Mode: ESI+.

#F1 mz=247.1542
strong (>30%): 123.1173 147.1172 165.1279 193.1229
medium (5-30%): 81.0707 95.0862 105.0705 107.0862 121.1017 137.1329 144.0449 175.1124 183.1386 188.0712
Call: Peaks explained: 165.1279 C11H17O+, 147.1172 C11H15+, 123.1173 C9H15+. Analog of FA 12:2;O2; mass difference +18.0106, +H2O. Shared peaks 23, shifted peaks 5. That gives C12H23O5+. The link is tentative. It comes off at 11.5 min.

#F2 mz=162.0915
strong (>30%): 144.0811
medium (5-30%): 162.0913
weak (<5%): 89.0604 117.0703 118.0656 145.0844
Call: Likely formula C10H11NO ([M+H]+, ion C10H12NO+). Likely class: Indoles and derivatives. Confidence 0.98. It comes off at 11.7 min.
Ranked candidates for C10H11NO [M+H]+: 32% Indole-3-ethanol, OCCc1c[nH]c2ccccc12 | 3% 2-(2H-isoindol-5-yl)ethanol, OCCc1ccc2c[nH]cc2c1 | 65% other

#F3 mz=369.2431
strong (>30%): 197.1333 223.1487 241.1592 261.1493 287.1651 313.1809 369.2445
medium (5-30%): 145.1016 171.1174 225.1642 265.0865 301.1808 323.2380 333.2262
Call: Fragment formulas: 287.1651 C18H23O3+, 223.1487 C17H19+. Ion formula C24H33O3+; adduct and structure open. Likely class: Steroids and steroid derivatives. Confidence 0.99. It comes off at 12.0 min.

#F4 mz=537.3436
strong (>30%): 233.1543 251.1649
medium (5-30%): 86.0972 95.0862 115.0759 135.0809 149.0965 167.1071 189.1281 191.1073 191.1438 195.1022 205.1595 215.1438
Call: Main product ions: 251.1649 C15H23O3+, 233.1543 C15H21O2+, 215.1438 C15H19O+, 195.1022 C11H15O3+. Ion formula C30H49O8+; adduct and structure open. Confidence 0.99. It comes off at 11.7 min.

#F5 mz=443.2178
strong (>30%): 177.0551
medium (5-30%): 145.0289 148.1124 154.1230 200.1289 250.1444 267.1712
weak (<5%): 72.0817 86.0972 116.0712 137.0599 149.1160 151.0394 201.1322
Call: Peaks explained: 267.1712 C14H23N2O3+, 250.1444 C14H20NO3+, 200.1289 C10H18NO3+, 177.0551 C10H9O3+, 154.1230 C9H16NO+, 145.0289 C9H5O2+. Ion formula C24H31N2O6+; adduct and structure open. Likely class: Cinnamic acids and derivatives. Confidence 0.98. It comes off at 11.5 min.

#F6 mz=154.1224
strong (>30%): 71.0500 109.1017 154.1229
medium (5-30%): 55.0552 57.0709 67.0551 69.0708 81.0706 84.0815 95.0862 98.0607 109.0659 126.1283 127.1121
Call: Fragments: 109.1017 C8H13+, 71.0500 C4H7O+. Ion formula C9H16NO+; adduct and structure open. Confidence 0.99. It comes off at 11.5 min.

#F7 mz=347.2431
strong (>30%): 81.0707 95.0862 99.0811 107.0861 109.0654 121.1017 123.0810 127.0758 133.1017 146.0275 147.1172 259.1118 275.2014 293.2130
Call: Main product ions: 275.2014 C18H27O2+, 123.0810 C8H11O+, 109.0654 C7H9O+, 81.0707 C6H9+. Likely formula C18H34O6 ([M+H]+, ion C18H35O6+). Confidence 0.94. It comes off at 11.6 min.

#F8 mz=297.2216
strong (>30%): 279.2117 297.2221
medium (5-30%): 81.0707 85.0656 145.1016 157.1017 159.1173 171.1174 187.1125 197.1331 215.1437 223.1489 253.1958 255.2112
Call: Assigned ions: 279.2117 C21H27+, 253.1958 C19H25+, 215.1437 C15H19O+, 159.1173 C12H15+, 85.0656 C5H9O+, 81.0707 C6H9+. Ion formula C21H29O+; adduct and structure open. Confidence 0.96. It comes off at 11.4 min.

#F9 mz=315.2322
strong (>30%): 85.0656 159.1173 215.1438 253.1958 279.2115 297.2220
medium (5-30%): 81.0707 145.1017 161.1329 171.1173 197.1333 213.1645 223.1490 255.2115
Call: Fragment formulas: 297.2220 C21H29O+, 279.2115 C21H27+, 253.1958 C19H25+. Ion formula C21H31O2+; adduct and structure open. Likely class: Steroids and steroid derivatives. Confidence 1.00. It comes off at 11.4 min.

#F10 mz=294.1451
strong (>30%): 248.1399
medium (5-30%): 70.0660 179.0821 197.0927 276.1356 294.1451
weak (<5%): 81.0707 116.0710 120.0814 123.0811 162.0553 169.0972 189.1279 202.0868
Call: Peaks explained: 276.1356 C14H18N3O3+, 248.1399 C13H18N3O2+, 197.0927 C9H13N2O3+, 179.0821 C9H11N2O2+, 120.0814 C8H10N+, 70.0660 C4H8N+. Likely formula C14H19N3O4 ([M+H]+, ion C14H20N3O4+). Likely class: Carboxylic acids and derivatives. Confidence 0.98. It comes off at 11.4 min.
Ranked candidates for C14H19N3O4 [M+H]+: 11% CCc1n[nH]c(=O)c(C(=O)N2CCCC2C(=O)O)c1CC (in silico) | 89% other

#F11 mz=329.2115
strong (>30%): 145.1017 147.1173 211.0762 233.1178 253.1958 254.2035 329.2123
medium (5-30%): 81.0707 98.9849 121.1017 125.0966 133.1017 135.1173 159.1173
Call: Peaks explained: 253.1958 C19H25+, 147.1173 C11H15+. Ion formula C21H29O3+; adduct and structure open. Confidence 0.99. It comes off at 11.5 min.

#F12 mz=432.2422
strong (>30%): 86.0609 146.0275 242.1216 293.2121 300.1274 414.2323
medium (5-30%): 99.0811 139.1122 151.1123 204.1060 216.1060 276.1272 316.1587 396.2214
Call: Fragment formulas: 414.2323 C21H36NO5S+, 300.1274 C14H22NO4S+, 293.2121 C18H29O3+, 146.0275 C5H8NO2S+. Likely formula C21H37NO6S ([M+H]+, ion C21H38NO6S+). Confidence 0.93. It comes off at 11.9 min.

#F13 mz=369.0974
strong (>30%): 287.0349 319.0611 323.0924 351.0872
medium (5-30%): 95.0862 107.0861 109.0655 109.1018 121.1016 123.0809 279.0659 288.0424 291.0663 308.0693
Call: Main product ions: 351.0872 C20H15O6+, 323.0924 C19H15O5+, 319.0611 C19H11O5+, 291.0663 C18H11O4+, 109.0655 C7H9O+, 107.0861 C8H11+. Likely formula C20H16O7 ([M+H]+, ion C20H17O7+). Confidence 0.94. It comes off at 11.6 min.

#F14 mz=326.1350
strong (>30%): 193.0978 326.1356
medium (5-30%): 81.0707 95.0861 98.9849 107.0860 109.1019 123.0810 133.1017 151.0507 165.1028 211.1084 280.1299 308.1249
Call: Fragments: 308.1249 C14H18N3O5+, 211.1084 C10H15N2O3+, 193.0978 C10H13N2O2+, 165.1028 C9H13N2O+, 151.0507 C7H7N2O2+, 133.1017 C10H13+. Likely formula C14H19N3O6 ([M+H]+, ion C14H20N3O6+). Likely class: Carboxylic acids and derivatives. Confidence 0.95. It comes off at 12.0 min.

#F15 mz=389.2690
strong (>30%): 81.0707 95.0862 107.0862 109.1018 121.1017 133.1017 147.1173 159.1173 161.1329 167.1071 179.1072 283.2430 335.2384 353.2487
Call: Level 3: related to the [M+H-H2O]+ ion of a known compound, CC(C(O)CC(=O)O)C1CCC2C3C(O)CC4CC(O)CCC4(C)C3CCC12C, with -H2 (-2.0157 Da). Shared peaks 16, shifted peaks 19. Ion formula C24H37O4+. The formula is firmer than the structure. It comes off at 11.7 min.

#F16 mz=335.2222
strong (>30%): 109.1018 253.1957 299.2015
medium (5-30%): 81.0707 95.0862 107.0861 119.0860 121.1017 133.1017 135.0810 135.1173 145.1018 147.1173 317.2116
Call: Assigned ions: 299.2015 C20H27O2+, 253.1957 C19H25+, 109.1018 C8H13+. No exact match. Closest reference: cholic acid, CC(CCC(=O)O)C1CCC2C3C(O)CC4CC(O)CCC4(C)C3CC(O)C12C ([M+H-H2O]+ 391.2843), shifted by -56.0626 (-C4H8). 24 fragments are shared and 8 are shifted. That gives C20H31O4+. The link is tentative. It comes off at 11.8 min.

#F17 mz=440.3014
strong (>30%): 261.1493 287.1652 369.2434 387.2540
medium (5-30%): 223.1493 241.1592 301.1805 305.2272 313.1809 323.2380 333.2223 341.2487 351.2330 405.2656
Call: Fragments: 387.2540 C24H35O4+, 369.2434 C24H33O3+, 351.2330 C24H31O2+, 341.2487 C23H33O2+, 323.2380 C23H31O+, 241.1592 C17H21O+. Likely formula C24H38O6 ([M+NH4]+, ion C24H42NO6+). Likely class: Steroids and steroid derivatives. Confidence 0.94. It comes off at 12.0 min.
Ranked candidates for C24H38O6 [M+NH4]+: 15% CC(CCC(=O)O)C1CCC2C3C(O)CC4CC(O)CCC4(C)C3C(=O)C(O)C12C | 11% CC(CCC(=O)O)C1CCC2C3C(=O)C(O)C4CC(O)CCC4(C)C3CC(O)C12C | 4% CC(CCC(=O)O)C1CCC2C3C(O)CC4CC(O)CCC4(C)C3(O)CC(=O)C12C | 70% other

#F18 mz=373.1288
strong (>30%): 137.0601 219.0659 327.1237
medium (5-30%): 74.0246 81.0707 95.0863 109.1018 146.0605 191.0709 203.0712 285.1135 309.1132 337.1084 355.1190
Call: Fragments: 327.1237 C19H19O5+, 137.0601 C8H9O2+. Ion formula C20H21O7+; adduct and structure open. Confidence 0.99. It comes off at 11.4 min.

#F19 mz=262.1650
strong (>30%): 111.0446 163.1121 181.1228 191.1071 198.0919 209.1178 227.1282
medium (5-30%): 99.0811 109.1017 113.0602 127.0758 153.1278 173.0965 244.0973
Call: Main product ions: 227.1282 C12H19O4+, 191.1071 C12H15O2+, 181.1228 C11H17O2+. Level 3: C12H20O5 | [M+NH4]+ | 4-Oxododecanedioic acid or isomer | O=C(O)CCCCCCCC(=O)CCC(=O)O In shorthand, FA 12:2;O3. Compound class: Organic acids and derivatives > Keto acids and derivatives. It comes off at 11.6 min.

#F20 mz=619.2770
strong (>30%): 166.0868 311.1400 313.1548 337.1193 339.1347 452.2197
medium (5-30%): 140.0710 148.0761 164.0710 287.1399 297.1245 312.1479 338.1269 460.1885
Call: Likely formula C33H38N4O8 ([M+H]+, ion C33H39N4O8+). Likely class: Tetrapyrroles and derivatives. Confidence 0.96. It comes off at 11.5 min.
Ranked candidates for C33H38N4O8 [M+H]+: 17% C=CC1=C(C)C(Cc2[nH]c(C3c4[nH]c(CC5NC(=O)C(C)=C5CCO)c(C)c4C(=O)C3C(=O)O)c(CCC(=O)O)c2C)NC1=O (in silico) | 83% other

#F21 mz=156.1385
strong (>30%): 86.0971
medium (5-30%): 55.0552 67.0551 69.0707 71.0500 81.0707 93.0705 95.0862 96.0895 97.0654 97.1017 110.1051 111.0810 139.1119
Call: Peaks explained: 139.1119 C9H15O+, 111.0810 C7H11O+, 97.0654 C6H9O+, 95.0862 C7H11+, 86.0971 C5H12N+, 69.0707 C5H9+. Ion formula C9H18NO+; adduct and structure open. Confidence 0.99. It comes off at 11.7 min.

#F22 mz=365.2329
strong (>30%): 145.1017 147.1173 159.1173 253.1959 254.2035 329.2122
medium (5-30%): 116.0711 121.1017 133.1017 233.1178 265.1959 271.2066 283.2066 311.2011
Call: Assigned ions: 329.2122 C21H29O3+, 253.1959 C19H25+, 147.1173 C11H15+. Likely formula C21H32O5 ([M+H]+, ion C21H33O5+). Confidence 0.90. It comes off at 11.5 min.

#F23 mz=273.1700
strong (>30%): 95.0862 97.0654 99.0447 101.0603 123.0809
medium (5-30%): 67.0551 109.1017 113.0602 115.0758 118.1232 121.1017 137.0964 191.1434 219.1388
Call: Fragment formulas: 123.0809 C8H11O+, 99.0447 C5H7O2+, 97.0654 C6H9O+, 95.0862 C7H11+. Ion formula C14H25O5+; adduct and structure open. Confidence 0.95. It comes off at 12.0 min.

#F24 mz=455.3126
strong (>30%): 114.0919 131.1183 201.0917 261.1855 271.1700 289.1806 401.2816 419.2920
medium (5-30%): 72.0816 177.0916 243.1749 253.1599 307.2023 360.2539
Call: Assigned ions: 419.2920 C24H39N2O4+, 131.1183 C6H15N2O+, 114.0919 C6H12NO+. Likely formula C24H42N2O6 ([M+H]+, ion C24H43N2O6+). Confidence 0.94. It comes off at 12.0 min.

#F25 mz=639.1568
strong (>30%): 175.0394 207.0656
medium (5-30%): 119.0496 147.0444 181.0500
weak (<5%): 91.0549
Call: Fragments: 207.0656 C11H11O4+, 181.0500 C9H9O4+, 175.0394 C10H7O3+, 147.0444 C9H7O2+. Ion formula C28H31O17+; adduct and structure open. Likely class: Organooxygen compounds. Confidence 0.99. It comes off at 11.9 min.

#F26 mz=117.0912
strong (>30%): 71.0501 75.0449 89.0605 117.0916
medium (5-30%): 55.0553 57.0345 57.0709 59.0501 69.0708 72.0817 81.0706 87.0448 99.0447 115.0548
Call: Fragments: 89.0605 C4H9O2+, 75.0449 C3H7O2+, 71.0501 C4H7O+. Ion formula C6H13O2+; adduct and structure open. Confidence 1.00. It comes off at 11.7 min.

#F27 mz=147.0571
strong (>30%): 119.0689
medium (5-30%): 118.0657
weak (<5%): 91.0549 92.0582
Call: No annotation. It comes off at 11.5 min.

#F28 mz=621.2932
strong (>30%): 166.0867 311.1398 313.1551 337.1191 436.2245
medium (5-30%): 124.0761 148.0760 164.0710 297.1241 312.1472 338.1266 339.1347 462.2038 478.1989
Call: Fragments: 436.2245 C25H30N3O4+, 337.1191 C19H17N2O4+, 311.1398 C18H19N2O3+, 166.0867 C9H12NO2+. Likely formula C33H40N4O8 ([M+H]+, ion C33H41N4O8+). Likely class: Tetrapyrroles and derivatives. Confidence 0.94. It comes off at 11.4 min.

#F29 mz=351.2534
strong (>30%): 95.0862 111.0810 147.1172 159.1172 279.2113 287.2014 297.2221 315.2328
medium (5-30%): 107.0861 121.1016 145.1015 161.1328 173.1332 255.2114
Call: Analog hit: Alfaxalone | CC(=O)C1CCC2C3CCC4CC(O)CCC4(C)C3C(=O)CC12C | [M+H]+ | delta +18.0106 | +H2O. (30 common, 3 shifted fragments) Ion formula C21H35O4+. The scaffold is a hypothesis. It comes off at 12.0 min.

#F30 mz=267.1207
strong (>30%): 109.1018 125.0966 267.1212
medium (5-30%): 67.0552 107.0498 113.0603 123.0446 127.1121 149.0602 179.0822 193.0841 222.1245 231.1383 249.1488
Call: Ion formula C12H20NaO5+; adduct and structure open. Another ion of the same compound would help confirm this. Confidence 0.94. It comes off at 11.7 min.

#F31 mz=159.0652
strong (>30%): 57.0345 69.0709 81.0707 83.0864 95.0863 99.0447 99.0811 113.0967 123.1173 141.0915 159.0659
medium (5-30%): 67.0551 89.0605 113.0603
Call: Assigned ions: 81.0707 C6H9+, 57.0345 C3H5O+. Ion formula C7H11O4+; adduct and structure open. Confidence 0.99. It comes off at 11.4 min.

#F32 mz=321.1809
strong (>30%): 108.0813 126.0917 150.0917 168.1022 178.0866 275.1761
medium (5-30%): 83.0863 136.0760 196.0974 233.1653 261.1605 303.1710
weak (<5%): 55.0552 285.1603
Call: Peaks explained: 168.1022 C9H14NO2+, 150.0917 C9H12NO+. Likely formula C17H24N2O4 ([M+H]+, ion C17H25N2O4+). Confidence 0.92. It comes off at 11.6 min.

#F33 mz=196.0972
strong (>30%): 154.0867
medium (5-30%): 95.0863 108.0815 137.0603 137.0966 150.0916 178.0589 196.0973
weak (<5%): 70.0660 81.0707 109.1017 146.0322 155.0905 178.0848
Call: Peaks explained: 154.0867 C8H12NO2+, 150.0916 C9H12NO+, 137.0966 C9H13O+, 137.0603 C8H9O2+, 108.0815 C7H10N+, 95.0863 C7H11+. Likely formula C10H13NO3 ([M+H]+, ion C10H14NO3+). Confidence 0.84. It comes off at 11.9 min.

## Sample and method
Organism: Mus musculus
Instrument: Q-Exactive
Study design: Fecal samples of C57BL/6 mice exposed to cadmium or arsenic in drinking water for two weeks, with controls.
This injection: time: 2 weeks exposure; method: nanoLC Q-Exactive positive DDA; material: feces; strain: C57BL/6; medium: drinking water
Dataset: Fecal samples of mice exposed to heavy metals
